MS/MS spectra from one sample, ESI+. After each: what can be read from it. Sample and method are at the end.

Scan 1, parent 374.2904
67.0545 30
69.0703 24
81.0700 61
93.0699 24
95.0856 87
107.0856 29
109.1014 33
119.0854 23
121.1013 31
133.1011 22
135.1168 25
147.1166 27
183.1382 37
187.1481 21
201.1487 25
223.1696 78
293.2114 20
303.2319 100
Likely formula C20H36O5 ([M+NH4]+, ion C20H40NO5+). (p = 0.96). Retention 9.7 min.
Assigned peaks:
- 67.0545 C5H7+
- 69.0703 C5H9+
- 81.0700 C6H9+
- 93.0699 C7H9+
- 95.0856 C7H11+
- 107.0856 C8H11+
- 109.1014 C8H13+
- 119.0854 C9H11+
- 121.1013 C9H13+
- 133.1011 C10H13+
- 135.1168 C10H15+
- 147.1166 C11H15+
- 183.1382 C11H19O2+
- 187.1481 C14H19+
- 201.1487 C11H21O3+
- 293.2114 C18H29O3+ (C2H11NO2 lost)
- 303.2319 C20H31O2+ (H9NO3 lost)

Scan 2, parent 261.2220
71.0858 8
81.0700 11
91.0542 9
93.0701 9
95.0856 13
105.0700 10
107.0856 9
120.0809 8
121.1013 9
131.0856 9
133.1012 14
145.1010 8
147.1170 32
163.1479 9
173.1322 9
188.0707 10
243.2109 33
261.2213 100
Formula only (level 4): ion C18H29O+; adduct uncertain. Retention 9.7 min.
Assigned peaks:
- 71.0858 C5H11+
- 81.0700 C6H9+
- 91.0542 C7H7+
- 93.0701 C7H9+
- 95.0856 C7H11+
- 105.0700 C8H9+
- 107.0856 C8H11+
- 121.1013 C9H13+
- 131.0856 C10H11+
- 133.1012 C10H13+
- 145.1010 C11H13+
- 147.1170 C11H15+
- 163.1479 C12H19+ (C6H10O lost)
- 173.1322 C13H17+ (C5H12O lost)
- 243.2109 C18H27+ (H2O lost)
- 261.2213 precursor

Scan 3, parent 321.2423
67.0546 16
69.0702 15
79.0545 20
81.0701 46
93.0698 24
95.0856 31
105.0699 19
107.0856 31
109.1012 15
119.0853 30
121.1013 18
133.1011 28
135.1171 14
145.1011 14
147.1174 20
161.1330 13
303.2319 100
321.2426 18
Composition C20H33O3+; not identified further. (p = 1.00). Retention 9.7 min.
Assigned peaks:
- 67.0546 C5H7+
- 69.0702 C5H9+
- 79.0545 C6H7+
- 81.0701 C6H9+
- 93.0698 C7H9+
- 95.0856 C7H11+
- 105.0699 C8H9+
- 107.0856 C8H11+
- 109.1012 C8H13+
- 119.0853 C9H11+
- 121.1013 C9H13+
- 133.1011 C10H13+
- 135.1171 C10H15+
- 145.1011 C11H13+
- 147.1174 C11H15+
- 161.1330 C12H17+
- 303.2319 C20H31O2+ (H2O lost)
- 321.2426 precursor

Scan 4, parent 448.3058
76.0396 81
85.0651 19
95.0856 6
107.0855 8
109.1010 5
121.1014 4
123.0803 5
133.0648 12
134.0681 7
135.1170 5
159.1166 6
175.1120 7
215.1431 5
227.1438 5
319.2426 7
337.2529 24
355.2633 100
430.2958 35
Composition C26H42NO5+; not identified further. Likely class: Steroids and steroid derivatives. (p = 1.00). Retention 9.8 min.
Assigned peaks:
- 76.0396 C2H6NO2+
- 85.0651 C5H9O+
- 95.0856 C7H11+
- 107.0855 C8H11+
- 109.1010 C8H13+
- 121.1014 C9H13+
- 123.0803 C8H11O+
- 133.0648 C9H9O+
- 135.1170 C10H15+
- 159.1166 C12H15+
- 175.1120 C12H15O+
- 215.1431 C15H19O+
- 227.1438 C16H19O+
- 319.2426 C24H31+
- 337.2529 C24H33O+
- 355.2633 C24H35O2+ (C2H7NO3 lost)
- 430.2958 C26H40NO4+ (H2O lost)

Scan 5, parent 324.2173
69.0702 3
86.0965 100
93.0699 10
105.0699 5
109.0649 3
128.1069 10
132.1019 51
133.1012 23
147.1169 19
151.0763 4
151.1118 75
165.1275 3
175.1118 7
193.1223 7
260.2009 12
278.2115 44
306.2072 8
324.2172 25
C18H29NO4, seen as [M+H]+. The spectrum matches JA-L-Ile, CCC=CCC1C(=O)CCC1CC(=O)NC(C(=O)O)C(C)CC (MSI level 2). Stereochemistry is not determined. Belongs to Organic acids and derivatives > Carboxylic acids and derivatives. Retention 9.8 min.
Assigned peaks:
- 69.0702 C5H9+
- 86.0965 C5H12N+
- 93.0699 C7H9+
- 105.0699 C8H9+
- 109.0649 C7H9O+
- 128.1069 C7H14NO+
- 132.1019 C6H14NO2+
- 133.1012 C10H13+
- 147.1169 C11H15+
- 151.0763 C9H11O2+
- 151.1118 C10H15O+
- 165.1275 C11H17O+
- 175.1118 C12H15O+
- 193.1223 C12H17O2+
- 260.2009 C17H26NO+ (CH2O2 + H2O lost)
- 278.2115 C17H28NO2+ (CH2O2 lost)
- 306.2072 C18H28NO3+ (H2O lost)
- 324.2172 precursor

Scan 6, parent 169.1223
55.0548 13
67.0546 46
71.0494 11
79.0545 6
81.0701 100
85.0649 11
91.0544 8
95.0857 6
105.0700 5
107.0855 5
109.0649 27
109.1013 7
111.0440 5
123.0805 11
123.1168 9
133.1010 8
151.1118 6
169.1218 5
Composition C10H17O2+; not identified further. (p = 1.00). Retention 9.8 min.
Assigned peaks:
- 55.0548 C4H7+
- 67.0546 C5H7+
- 71.0494 C4H7O+ (C6H10O lost)
- 79.0545 C6H7+ (C4H10O2 lost)
- 81.0701 C6H9+ (C4H8O2 lost)
- 85.0649 C5H9O+ (C5H8O lost)
- 91.0544 C7H7+ (C3H10O2 lost)
- 95.0857 C7H11+ (C3H6O2 lost)
- 105.0700 C8H9+ (C2H8O2 lost)
- 107.0855 C8H11+ (C2H6O2 lost)
- 109.0649 C7H9O+ (C3H8O lost)
- 109.1013 C8H13+ (C2H4O2 lost)
- 111.0440 C6H7O2+ (C4H10 lost)
- 123.0805 C8H11O+ (C2H6O lost)
- 123.1168 C9H15+ (CH2O2 lost)
- 133.1010 C10H13+ (2 H2O lost)
- 151.1118 C10H15O+ (H2O lost)
- 169.1218 precursor

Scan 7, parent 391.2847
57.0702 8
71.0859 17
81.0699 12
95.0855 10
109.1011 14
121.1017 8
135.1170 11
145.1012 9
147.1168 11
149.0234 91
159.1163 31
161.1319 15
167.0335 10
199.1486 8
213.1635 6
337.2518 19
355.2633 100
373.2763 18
Composition C24H39O4+; not identified further. Likely class: Steroids and steroid derivatives. (p = 1.00). Retention 9.8 min.
Assigned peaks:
- 57.0702 C4H9+
- 71.0859 C5H11+
- 81.0699 C6H9+
- 95.0855 C7H11+
- 109.1011 C8H13+
- 121.1017 C9H13+
- 135.1170 C10H15+
- 145.1012 C11H13+
- 147.1168 C11H15+
- 149.0234 C8H5O3+
- 159.1163 C12H15+
- 161.1319 C12H17+
- 167.0335 C8H7O4+
- 199.1486 C15H19+
- 213.1635 C16H21+
- 337.2518 C24H33O+ (3 H2O lost)
- 355.2633 C24H35O2+ (2 H2O lost)

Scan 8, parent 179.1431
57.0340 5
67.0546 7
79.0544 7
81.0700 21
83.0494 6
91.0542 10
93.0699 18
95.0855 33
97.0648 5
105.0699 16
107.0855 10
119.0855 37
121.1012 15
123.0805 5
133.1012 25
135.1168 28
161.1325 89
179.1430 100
Composition C12H19O+; not identified further. (p = 1.00). Retention 9.8 min.
Assigned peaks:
- 57.0340 C3H5O+
- 67.0546 C5H7+
- 79.0544 C6H7+
- 81.0700 C6H9+ (C6H10O lost)
- 83.0494 C5H7O+ (C7H12 lost)
- 91.0542 C7H7+ (C5H12O lost)
- 93.0699 C7H9+ (C5H10O lost)
- 95.0855 C7H11+ (C5H8O lost)
- 97.0648 C6H9O+ (C6H10 lost)
- 105.0699 C8H9+ (C4H10O lost)
- 107.0855 C8H11+ (C4H8O lost)
- 119.0855 C9H11+ (C3H8O lost)
- 121.1012 C9H13+ (C3H6O lost)
- 123.0805 C8H11O+ (C4H8 lost)
- 133.1012 C10H13+ (C2H6O lost)
- 135.1168 C10H15+ (C2H4O lost)
- 161.1325 C12H17+ (H2O lost)
- 179.1430 precursor

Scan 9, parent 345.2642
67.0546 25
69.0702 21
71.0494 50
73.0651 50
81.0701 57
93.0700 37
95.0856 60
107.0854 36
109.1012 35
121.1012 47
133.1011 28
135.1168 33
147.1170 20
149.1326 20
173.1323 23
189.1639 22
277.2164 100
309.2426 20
Composition C19H37O5+; not identified further. Another ion of the same compound would help confirm this. (p = 0.97). Retention 9.9 min.
Assigned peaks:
- 67.0546 C5H7+
- 69.0702 C5H9+
- 71.0494 C4H7O+
- 73.0651 C4H9O+
- 81.0701 C6H9+
- 93.0700 C7H9+
- 95.0856 C7H11+
- 107.0854 C8H11+
- 109.1012 C8H13+
- 121.1012 C9H13+
- 133.1011 C10H13+
- 135.1168 C10H15+
- 147.1170 C11H15+
- 149.1326 C11H17+
- 173.1323 C13H17+
- 189.1639 C14H21+
- 277.2164 C18H29O2+ (CH8O3 lost)
- 309.2426 C19H33O3+ (2 H2O lost)

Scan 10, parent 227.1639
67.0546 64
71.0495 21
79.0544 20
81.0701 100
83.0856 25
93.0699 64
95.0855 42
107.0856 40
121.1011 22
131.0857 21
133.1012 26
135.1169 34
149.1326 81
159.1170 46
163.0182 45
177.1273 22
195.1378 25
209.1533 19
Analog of ilicic acid (C=C(C(=O)O)C1CCC2(C)CCCC(C)(O)C2C1); mass difference -26.0157, -C2H2. (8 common, 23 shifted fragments) So [M+H]+ of C13H22O3. The link is tentative. Retention 9.9 min.
Assigned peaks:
- 67.0546 C5H7+
- 71.0495 C4H7O+
- 79.0544 C6H7+
- 81.0701 C6H9+
- 83.0856 C6H11+
- 93.0699 C7H9+
- 95.0855 C7H11+
- 107.0856 C8H11+
- 121.1011 C9H13+
- 131.0857 C10H11+ (C3H12O3 lost)
- 133.1012 C10H13+ (C3H10O3 lost)
- 135.1169 C10H15+ (C3H8O3 lost)
- 149.1326 C11H17+ (C2H6O3 lost)
- 159.1170 C12H15+ (CH8O3 lost)
- 177.1273 C12H17O+ (CH6O2 lost)
- 195.1378 C12H19O2+ (CH4O lost)
- 209.1533 C13H21O2+ (H2O lost)

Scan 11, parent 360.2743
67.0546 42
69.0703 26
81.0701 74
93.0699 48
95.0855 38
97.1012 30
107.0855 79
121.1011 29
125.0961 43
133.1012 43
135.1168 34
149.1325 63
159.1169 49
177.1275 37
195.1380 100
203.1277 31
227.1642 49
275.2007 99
Likely formula C19H34O5 ([M+NH4]+, ion C19H38NO5+). (p = 0.98). Retention 9.9 min.
Assigned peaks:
- 67.0546 C5H7+
- 69.0703 C5H9+
- 81.0701 C6H9+
- 93.0699 C7H9+
- 95.0855 C7H11+
- 97.1012 C7H13+
- 107.0855 C8H11+
- 121.1011 C9H13+
- 125.0961 C8H13O+
- 133.1012 C10H13+
- 135.1168 C10H15+
- 149.1325 C11H17+
- 159.1169 C12H15+
- 177.1275 C12H17O+
- 195.1380 C12H19O2+
- 203.1277 C10H19O4+
- 227.1642 C13H23O3+
- 275.2007 C18H27O2+ (CH11NO3 lost)

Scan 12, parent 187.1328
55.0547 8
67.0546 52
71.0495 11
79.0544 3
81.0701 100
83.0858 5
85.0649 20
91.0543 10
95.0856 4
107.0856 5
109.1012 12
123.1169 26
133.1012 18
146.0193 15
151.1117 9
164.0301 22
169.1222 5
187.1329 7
Composition C10H19O3+; not identified further. (p = 1.00). Retention 9.9 min.
Assigned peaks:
- 55.0547 C4H7+
- 67.0546 C5H7+
- 71.0495 C4H7O+
- 81.0701 C6H9+
- 83.0858 C6H11+
- 85.0649 C5H9O+
- 91.0543 C7H7+ (C3H12O3 lost)
- 107.0856 C8H11+ (C2H8O3 lost)
- 109.1012 C8H13+ (C2H6O3 lost)
- 123.1169 C9H15+ (CH2O2 + H2O lost)
- 133.1012 C10H13+ (3 H2O lost)
- 151.1117 C10H15O+ (2 H2O lost)
- 169.1222 C10H17O2+ (H2O lost)
- 187.1329 precursor

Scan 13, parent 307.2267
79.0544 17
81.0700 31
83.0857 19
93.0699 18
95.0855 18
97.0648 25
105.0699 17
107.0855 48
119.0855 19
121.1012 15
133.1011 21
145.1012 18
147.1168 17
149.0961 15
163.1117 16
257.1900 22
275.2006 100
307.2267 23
Composition C19H31O3+; not identified further. (p = 1.00). Retention 9.9 min.
Assigned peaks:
- 79.0544 C6H7+
- 81.0700 C6H9+
- 83.0857 C6H11+
- 93.0699 C7H9+
- 95.0855 C7H11+
- 97.0648 C6H9O+
- 105.0699 C8H9+
- 107.0855 C8H11+
- 119.0855 C9H11+
- 121.1012 C9H13+
- 133.1011 C10H13+
- 145.1012 C11H13+
- 147.1168 C11H15+
- 149.0961 C10H13O+
- 163.1117 C11H15O+
- 257.1900 C18H25O+ (CH6O2 lost)
- 275.2006 C18H27O2+ (CH4O lost)
- 307.2267 precursor

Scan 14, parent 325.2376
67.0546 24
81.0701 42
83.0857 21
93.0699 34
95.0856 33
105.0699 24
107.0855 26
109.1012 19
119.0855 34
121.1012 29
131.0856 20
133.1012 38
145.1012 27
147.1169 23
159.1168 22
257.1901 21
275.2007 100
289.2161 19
Composition C19H33O4+; not identified further. (p = 1.00). Retention 9.9 min.
Assigned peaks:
- 67.0546 C5H7+
- 81.0701 C6H9+
- 83.0857 C6H11+
- 93.0699 C7H9+
- 95.0856 C7H11+
- 105.0699 C8H9+
- 107.0855 C8H11+
- 109.1012 C8H13+
- 119.0855 C9H11+
- 121.1012 C9H13+
- 131.0856 C10H11+
- 133.1012 C10H13+
- 145.1012 C11H13+
- 147.1169 C11H15+
- 159.1168 C12H15+
- 257.1901 C18H25O+ (CH8O3 lost)
- 275.2007 C18H27O2+ (CH6O2 lost)
- 289.2161 C19H29O2+ (2 H2O lost)

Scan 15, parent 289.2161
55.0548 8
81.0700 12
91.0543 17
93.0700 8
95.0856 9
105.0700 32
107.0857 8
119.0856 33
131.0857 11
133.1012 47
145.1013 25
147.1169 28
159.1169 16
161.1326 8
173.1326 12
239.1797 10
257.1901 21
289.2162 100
Composition C19H29O2+; not identified further. (p = 1.00). Retention 9.9 min.
Assigned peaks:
- 55.0548 C4H7+
- 81.0700 C6H9+
- 91.0543 C7H7+
- 93.0700 C7H9+
- 95.0856 C7H11+
- 105.0700 C8H9+
- 107.0857 C8H11+
- 119.0856 C9H11+
- 131.0857 C10H11+
- 133.1012 C10H13+
- 145.1013 C11H13+
- 147.1169 C11H15+
- 159.1169 C12H15+
- 161.1326 C12H17+
- 173.1326 C13H17+
- 239.1797 C18H23+ (CH6O2 lost)
- 257.1901 C18H25O+ (CH4O lost)
- 289.2162 precursor

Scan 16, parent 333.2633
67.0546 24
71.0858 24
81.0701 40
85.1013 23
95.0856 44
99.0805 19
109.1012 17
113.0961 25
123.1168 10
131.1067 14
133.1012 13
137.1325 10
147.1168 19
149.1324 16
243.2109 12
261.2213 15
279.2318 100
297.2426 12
Likely formula C18H36O5 ([M+H]+, ion C18H37O5+). Likely class: Fatty Acyls. (p = 0.97). Retention 9.9 min.
Structure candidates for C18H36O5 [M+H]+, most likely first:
- CCCCCC(O)C(O)CC(O)CCCCCCCCC(=O)O (in silico) 5%
- 9,10,13-trihydroxystearic acid, CCCCCC(O)CCC(O)C(O)CCCCCCCC(=O)O 4%
- 9,12,13-trihydroxyoctadecanoic acid, CCCCCC(O)C(O)CCC(O)CCCCCCCC(=O)O (in silico) 3%
- none of these 88%
Assigned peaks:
- 67.0546 C5H7+
- 71.0858 C5H11+
- 81.0701 C6H9+
- 85.1013 C6H13+
- 95.0856 C7H11+
- 99.0805 C6H11O+
- 109.1012 C8H13+
- 113.0961 C7H13O+
- 123.1168 C9H15+
- 131.1067 C7H15O2+
- 133.1012 C10H13+
- 137.1325 C10H17+
- 147.1168 C11H15+
- 149.1324 C11H17+
- 243.2109 C18H27+ (H10O5 lost)
- 261.2213 C18H29O+ (H8O4 lost)
- 279.2318 C18H31O2+ (3 H2O lost)
- 297.2426 C18H33O3+ (2 H2O lost)

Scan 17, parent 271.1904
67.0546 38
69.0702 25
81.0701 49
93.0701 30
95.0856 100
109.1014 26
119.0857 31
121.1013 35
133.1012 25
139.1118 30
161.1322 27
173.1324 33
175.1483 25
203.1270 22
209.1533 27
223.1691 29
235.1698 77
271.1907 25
Composition C15H27O4+; not identified further. (p = 0.98). Retention 9.9 min.
Assigned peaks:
- 67.0546 C5H7+
- 69.0702 C5H9+
- 81.0701 C6H9+
- 93.0701 C7H9+
- 95.0856 C7H11+
- 109.1014 C8H13+
- 119.0857 C9H11+
- 121.1013 C9H13+
- 133.1012 C10H13+
- 139.1118 C9H15O+
- 161.1322 C12H17+
- 173.1324 C13H17+ (C2H10O4 lost)
- 175.1483 C13H19+ (C2H8O4 lost)
- 203.1270 C10H19O4+ (C5H8 lost)
- 209.1533 C13H21O2+ (C2H6O2 lost)
- 223.1691 C14H23O2+ (CH4O2 lost)
- 235.1698 C15H23O2+ (2 H2O lost)
- 271.1907 precursor

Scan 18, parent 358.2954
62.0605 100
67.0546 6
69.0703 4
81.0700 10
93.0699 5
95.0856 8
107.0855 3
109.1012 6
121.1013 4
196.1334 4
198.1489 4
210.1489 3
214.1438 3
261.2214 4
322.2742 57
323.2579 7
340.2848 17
Composition C20H40NO4+; not identified further. Likely class: Organonitrogen compounds. (p = 0.99). Retention 9.9 min.
Assigned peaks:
- 62.0605 C2H8NO+
- 67.0546 C5H7+
- 69.0703 C5H9+
- 81.0700 C6H9+
- 93.0699 C7H9+
- 95.0856 C7H11+
- 109.1012 C8H13+
- 322.2742 C20H36NO2+ (2 H2O lost)
- 323.2579 C20H35O3+ (H2O + NH3 lost)
- 340.2848 C20H38NO3+ (H2O lost)

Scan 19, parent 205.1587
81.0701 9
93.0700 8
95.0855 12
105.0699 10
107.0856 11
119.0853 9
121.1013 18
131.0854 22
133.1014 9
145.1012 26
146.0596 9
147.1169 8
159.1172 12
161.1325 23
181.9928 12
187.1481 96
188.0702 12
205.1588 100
Composition C14H21O+; not identified further. (p = 1.00). Retention 10.0 min.
Assigned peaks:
- 81.0701 C6H9+
- 93.0700 C7H9+
- 95.0855 C7H11+
- 105.0699 C8H9+
- 107.0856 C8H11+ (C6H10O lost)
- 119.0853 C9H11+ (C5H10O lost)
- 121.1013 C9H13+ (C5H8O lost)
- 131.0854 C10H11+ (C4H10O lost)
- 133.1014 C10H13+ (C4H8O lost)
- 145.1012 C11H13+ (C3H8O lost)
- 147.1169 C11H15+ (C3H6O lost)
- 159.1172 C12H15+ (C2H6O lost)
- 161.1325 C12H17+ (C2H4O lost)
- 187.1481 C14H19+ (H2O lost)
- 205.1588 precursor

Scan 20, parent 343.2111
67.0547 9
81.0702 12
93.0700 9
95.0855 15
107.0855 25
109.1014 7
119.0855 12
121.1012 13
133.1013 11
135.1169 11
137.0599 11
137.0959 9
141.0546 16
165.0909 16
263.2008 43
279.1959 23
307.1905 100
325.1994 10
Composition C18H31O6+; not identified further. (p = 1.00). Retention 10.0 min.
Assigned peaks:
- 67.0547 C5H7+
- 81.0702 C6H9+
- 93.0700 C7H9+
- 95.0855 C7H11+
- 107.0855 C8H11+
- 109.1014 C8H13+
- 119.0855 C9H11+
- 121.1012 C9H13+
- 133.1013 C10H13+
- 135.1169 C10H15+
- 137.0599 C8H9O2+
- 137.0959 C9H13O+
- 141.0546 C7H9O3+
- 165.0909 C10H13O2+
- 263.2008 C17H27O2+ (CH4O4 lost)
- 279.1959 C17H27O3+ (CH2O2 + H2O lost)
- 307.1905 C18H27O4+ (2 H2O lost)

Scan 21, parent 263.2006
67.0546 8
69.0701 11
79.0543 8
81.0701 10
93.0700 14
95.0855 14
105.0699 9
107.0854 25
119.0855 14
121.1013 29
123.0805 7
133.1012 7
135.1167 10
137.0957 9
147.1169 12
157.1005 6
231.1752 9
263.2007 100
Composition C17H27O2+; not identified further. (p = 1.00). Retention 10.0 min.
Assigned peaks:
- 67.0546 C5H7+
- 69.0701 C5H9+
- 79.0543 C6H7+
- 81.0701 C6H9+
- 93.0700 C7H9+
- 95.0855 C7H11+
- 105.0699 C8H9+
- 107.0854 C8H11+
- 119.0855 C9H11+
- 121.1013 C9H13+
- 123.0805 C8H11O+
- 133.1012 C10H13+
- 135.1167 C10H15+
- 137.0957 C9H13O+
- 147.1169 C11H15+
- 231.1752 C16H23O+ (CH4O lost)
- 263.2007 precursor

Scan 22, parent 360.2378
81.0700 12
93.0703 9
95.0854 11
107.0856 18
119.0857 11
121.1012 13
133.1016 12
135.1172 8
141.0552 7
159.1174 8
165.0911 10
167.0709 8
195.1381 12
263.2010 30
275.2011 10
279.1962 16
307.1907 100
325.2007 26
Likely formula C18H30O6 ([M+NH4]+, ion C18H34NO6+). (p = 0.99). Retention 10.0 min.
Assigned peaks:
- 81.0700 C6H9+
- 93.0703 C7H9+
- 95.0854 C7H11+
- 107.0856 C8H11+
- 119.0857 C9H11+
- 121.1012 C9H13+
- 133.1016 C10H13+
- 135.1172 C10H15+
- 141.0552 C7H9O3+
- 159.1174 C12H15+
- 165.0911 C10H13O2+
- 167.0709 C9H11O3+
- 195.1381 C12H19O2+
- 263.2010 C17H27O2+ (CH7NO4 lost)
- 279.1962 C17H27O3+ (CH7NO3 lost)
- 307.1907 C18H27O4+ (2 H2O + NH3 lost)
- 325.2007 C18H29O5+ (H2O + NH3 lost)

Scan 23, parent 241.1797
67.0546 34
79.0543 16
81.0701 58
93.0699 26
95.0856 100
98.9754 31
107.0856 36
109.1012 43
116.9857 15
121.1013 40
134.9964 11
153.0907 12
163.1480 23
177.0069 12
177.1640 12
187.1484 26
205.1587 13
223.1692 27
Composition C14H25O3+; not identified further. (p = 1.00). Retention 10.1 min.
Assigned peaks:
- 67.0546 C5H7+
- 79.0543 C6H7+
- 81.0701 C6H9+
- 93.0699 C7H9+
- 95.0856 C7H11+
- 107.0856 C8H11+
- 109.1012 C8H13+
- 121.1013 C9H13+
- 153.0907 C9H13O2+ (C5H12O lost)
- 163.1480 C12H19+ (C2H6O3 lost)
- 177.1640 C13H21+ (CH2O2 + H2O lost)
- 187.1484 C14H19+ (3 H2O lost)
- 205.1587 C14H21O+ (2 H2O lost)
- 223.1692 C14H23O2+ (H2O lost)

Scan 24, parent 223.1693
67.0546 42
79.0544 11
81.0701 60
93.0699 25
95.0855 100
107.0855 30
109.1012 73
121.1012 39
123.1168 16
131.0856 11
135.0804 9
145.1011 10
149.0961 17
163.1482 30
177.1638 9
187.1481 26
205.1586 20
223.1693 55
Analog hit: FA 18:3 | [M+H]+ | delta -56.0626 | -C4H8. 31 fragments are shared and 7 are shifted. That gives C14H22O2 ([M+H]+). Probably C4H8 fewer (shorter chain); the site is not known. The link is tentative. Co-elutes with scan 23, which gives this ion as a fragment: possibly formed in the source. Retention 10.1 min.
Assigned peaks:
- 67.0546 C5H7+
- 79.0544 C6H7+
- 81.0701 C6H9+
- 93.0699 C7H9+
- 95.0855 C7H11+
- 107.0855 C8H11+
- 109.1012 C8H13+
- 121.1012 C9H13+
- 123.1168 C9H15+
- 135.0804 C9H11O+ (C5H12O lost)
- 145.1011 C11H13+ (C3H10O2 lost)
- 149.0961 C10H13O+ (C4H10O lost)
- 163.1482 C12H19+ (C2H4O2 lost)
- 177.1638 C13H21+ (CH2O2 lost)
- 187.1481 C14H19+ (2 H2O lost)
- 205.1586 C14H21O+ (H2O lost)
- 223.1693 precursor

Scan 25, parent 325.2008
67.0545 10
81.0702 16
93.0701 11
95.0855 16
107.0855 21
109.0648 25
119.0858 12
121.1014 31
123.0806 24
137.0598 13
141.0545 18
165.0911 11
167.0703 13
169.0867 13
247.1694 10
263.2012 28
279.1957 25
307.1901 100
Composition C18H29O5+; not identified further. (p = 0.99). Retention 10.1 min.
Assigned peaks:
- 67.0545 C5H7+
- 81.0702 C6H9+
- 93.0701 C7H9+
- 95.0855 C7H11+
- 107.0855 C8H11+
- 109.0648 C7H9O+
- 119.0858 C9H11+
- 121.1014 C9H13+
- 123.0806 C8H11O+
- 137.0598 C8H9O2+
- 141.0545 C7H9O3+
- 165.0911 C10H13O2+
- 167.0703 C9H11O3+
- 169.0867 C9H13O3+
- 247.1694 C16H23O2+ (C2H6O3 lost)
- 263.2012 C17H27O2+ (CH2O3 lost)
- 279.1957 C17H27O3+ (CH2O2 lost)
- 307.1901 C18H27O4+ (H2O lost)

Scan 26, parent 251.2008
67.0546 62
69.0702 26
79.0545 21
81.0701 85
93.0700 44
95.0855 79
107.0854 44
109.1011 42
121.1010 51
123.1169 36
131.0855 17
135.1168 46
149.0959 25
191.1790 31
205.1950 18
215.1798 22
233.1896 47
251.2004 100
Composition C16H27O2+; not identified further. Likely class: Fatty Acyls. (p = 1.00). Retention 10.2 min.
Assigned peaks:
- 67.0546 C5H7+
- 69.0702 C5H9+
- 79.0545 C6H7+
- 81.0701 C6H9+
- 93.0700 C7H9+
- 95.0855 C7H11+
- 107.0854 C8H11+
- 109.1011 C8H13+
- 121.1010 C9H13+
- 123.1169 C9H15+
- 131.0855 C10H11+
- 135.1168 C10H15+
- 149.0959 C10H13O+
- 191.1790 C14H23+ (C2H4O2 lost)
- 205.1950 C15H25+ (CH2O2 lost)
- 215.1798 C16H23+ (2 H2O lost)
- 233.1896 C16H25O+ (H2O lost)
- 251.2004 precursor

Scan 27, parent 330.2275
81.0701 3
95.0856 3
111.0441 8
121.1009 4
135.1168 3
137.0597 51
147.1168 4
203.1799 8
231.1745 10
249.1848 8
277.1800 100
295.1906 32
Composition C17H32NO5+; not identified further. (p = 1.00). Retention 10.2 min.
Assigned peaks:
- 111.0441 C6H7O2+
- 137.0597 C8H9O2+
- 203.1799 C15H23+
- 231.1745 C16H23O+ (CH9NO4 lost)
- 249.1848 C16H25O2+ (CH7NO3 lost)
- 277.1800 C17H25O3+ (2 H2O + NH3 lost)
- 295.1906 C17H27O4+ (H2O + NH3 lost)

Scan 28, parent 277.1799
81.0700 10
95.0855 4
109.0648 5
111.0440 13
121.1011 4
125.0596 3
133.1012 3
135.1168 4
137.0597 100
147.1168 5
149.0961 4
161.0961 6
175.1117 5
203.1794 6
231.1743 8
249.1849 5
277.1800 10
Composition C17H25O3+; not identified further. (p = 1.00). Retention 10.2 min.
Assigned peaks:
- 81.0700 C6H9+
- 95.0855 C7H11+
- 109.0648 C7H9O+
- 111.0440 C6H7O2+
- 135.1168 C10H15+
- 137.0597 C8H9O2+
- 147.1168 C11H15+
- 161.0961 C11H13O+
- 175.1117 C12H15O+
- 203.1794 C15H23+ (C2H2O3 lost)
- 231.1743 C16H23O+ (CH2O2 lost)
- 249.1849 C16H25O2+ (CO lost)
- 277.1800 precursor

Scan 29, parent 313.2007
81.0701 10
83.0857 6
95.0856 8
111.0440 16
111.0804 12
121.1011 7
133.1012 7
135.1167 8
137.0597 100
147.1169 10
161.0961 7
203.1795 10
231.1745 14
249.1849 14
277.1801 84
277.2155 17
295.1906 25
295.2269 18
Ion formula probably C17H29O5+. (p = 0.78). Retention 10.2 min.
Assigned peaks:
- 81.0701 C6H9+
- 83.0857 C6H11+
- 95.0856 C7H11+
- 111.0440 C6H7O2+
- 111.0804 C7H11O+
- 121.1011 C9H13+
- 133.1012 C10H13+
- 135.1167 C10H15+
- 137.0597 C8H9O2+
- 147.1169 C11H15+
- 161.0961 C11H13O+
- 203.1795 C15H23+
- 231.1745 C16H23O+ (CH6O4 lost)
- 249.1849 C16H25O2+ (CH2O2 + H2O lost)
- 277.1801 C17H25O3+ (2 H2O lost)
- 295.1906 C17H27O4+ (H2O lost)

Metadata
Source given for the study: 818|Bacteroides thetaiotaomicron
MS platform: Q Exactive
Preparation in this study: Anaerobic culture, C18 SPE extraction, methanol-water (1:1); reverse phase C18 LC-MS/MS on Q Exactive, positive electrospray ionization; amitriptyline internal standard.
Medium: PSB
Extract: C18 SPE, methanol-water (1:1)
Time: 0 h
Treatment: Lettuce extract
Method: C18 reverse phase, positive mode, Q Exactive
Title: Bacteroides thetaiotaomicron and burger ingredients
